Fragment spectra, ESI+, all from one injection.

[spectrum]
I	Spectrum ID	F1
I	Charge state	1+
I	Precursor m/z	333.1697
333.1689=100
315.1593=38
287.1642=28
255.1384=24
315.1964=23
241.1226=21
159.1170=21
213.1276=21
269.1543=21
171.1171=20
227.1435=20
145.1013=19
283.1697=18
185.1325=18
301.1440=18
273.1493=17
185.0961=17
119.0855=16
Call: Assigned ions: 315.1593 C19H23O4+, 287.1642 C18H23O3+, 255.1384 C17H19O2+, 241.1226 C16H17O2+. Ion formula C19H25O5+; adduct and structure open. Estimated probability 1.00. Eluted at 8.0 min.

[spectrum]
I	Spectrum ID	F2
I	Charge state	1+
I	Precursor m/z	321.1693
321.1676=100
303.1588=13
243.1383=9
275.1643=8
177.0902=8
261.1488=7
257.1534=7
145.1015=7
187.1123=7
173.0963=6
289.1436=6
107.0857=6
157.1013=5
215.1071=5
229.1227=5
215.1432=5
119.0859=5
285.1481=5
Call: Unassigned. Eluted at 8.0 min.

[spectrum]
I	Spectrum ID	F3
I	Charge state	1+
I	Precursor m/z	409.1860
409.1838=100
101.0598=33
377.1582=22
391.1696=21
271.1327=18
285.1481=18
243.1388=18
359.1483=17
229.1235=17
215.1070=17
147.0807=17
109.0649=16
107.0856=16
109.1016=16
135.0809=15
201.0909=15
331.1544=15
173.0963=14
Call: Peaks explained: 285.1481 C18H21O3+, 271.1327 C17H19O3+, 101.0598 C5H9O2+. Ion C21H29O8+, likely [M+H]+ of C21H28O8; structure open. Estimated probability 0.93. Eluted at 8.0 min.

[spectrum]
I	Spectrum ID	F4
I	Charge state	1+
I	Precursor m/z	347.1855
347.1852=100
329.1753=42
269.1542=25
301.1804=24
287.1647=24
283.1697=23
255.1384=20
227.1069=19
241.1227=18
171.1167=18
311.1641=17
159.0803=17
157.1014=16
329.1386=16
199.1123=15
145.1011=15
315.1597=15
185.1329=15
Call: Ion formula C20H27O5+; adduct and structure open. Estimated probability 1.00. Eluted at 8.0 min.

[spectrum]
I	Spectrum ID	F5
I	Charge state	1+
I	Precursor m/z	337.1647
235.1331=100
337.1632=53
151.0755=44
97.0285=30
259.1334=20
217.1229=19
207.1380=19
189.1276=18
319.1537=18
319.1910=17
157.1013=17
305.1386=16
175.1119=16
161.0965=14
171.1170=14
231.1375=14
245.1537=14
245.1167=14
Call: Ion formula C18H25O6+; adduct and structure open. Estimated probability 1.00. Eluted at 8.0 min.

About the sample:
Source given for the study: environmental samples
Instrument: Q Exactive
Preparation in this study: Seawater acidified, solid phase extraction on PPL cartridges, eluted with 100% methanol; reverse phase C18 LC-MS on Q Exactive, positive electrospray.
Setting: Station M
Material: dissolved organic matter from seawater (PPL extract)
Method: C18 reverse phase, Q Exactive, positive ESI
Extract: solid phase extraction (PPL), methanol
Project: Lab ETNP 2017 and 2018
Accession: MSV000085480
